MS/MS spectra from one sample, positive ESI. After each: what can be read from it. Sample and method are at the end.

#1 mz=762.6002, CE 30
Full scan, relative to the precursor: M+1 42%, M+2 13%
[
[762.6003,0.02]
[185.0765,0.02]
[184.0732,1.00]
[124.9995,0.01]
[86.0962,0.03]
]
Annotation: C42H85NO8P+; most likely C42H84NO8P as [M+H]+. No structure assigned. Likely class: Glycerophospholipids. Elutes at 15.0 min.
Peak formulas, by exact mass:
  184.0732 C5H15NO4P+
  762.6003 C42H85NO8P+ precursor

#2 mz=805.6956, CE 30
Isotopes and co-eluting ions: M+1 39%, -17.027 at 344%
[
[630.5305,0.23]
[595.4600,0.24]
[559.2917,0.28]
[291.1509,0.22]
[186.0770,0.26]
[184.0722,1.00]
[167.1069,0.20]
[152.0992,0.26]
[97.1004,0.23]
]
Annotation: No confident match or formula. Elutes at 15.0 min.

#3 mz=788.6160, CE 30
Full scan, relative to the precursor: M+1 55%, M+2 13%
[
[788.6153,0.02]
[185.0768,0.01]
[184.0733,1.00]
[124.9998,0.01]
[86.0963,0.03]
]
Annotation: C44H87NO8P+; most likely C44H86NO8P as [M+H]+. No structure assigned. Likely class: Glycerophospholipids. Elutes at 15.0 min.
Peak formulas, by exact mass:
  184.0733 C5H15NO4P+
  788.6153 C44H87NO8P+ precursor

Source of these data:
Organism or sample type: Caenorhabditis elegans
Mass spectrometer: Thermo Orbitrap ID-X Tribrid
Time: day 1 adult
Medium: NGM plates with OP50, 51 mM NaCl
Material: whole worms (day 1 adults)
Method: positive mode lipidomics, C18
Genotype: wild type
Sample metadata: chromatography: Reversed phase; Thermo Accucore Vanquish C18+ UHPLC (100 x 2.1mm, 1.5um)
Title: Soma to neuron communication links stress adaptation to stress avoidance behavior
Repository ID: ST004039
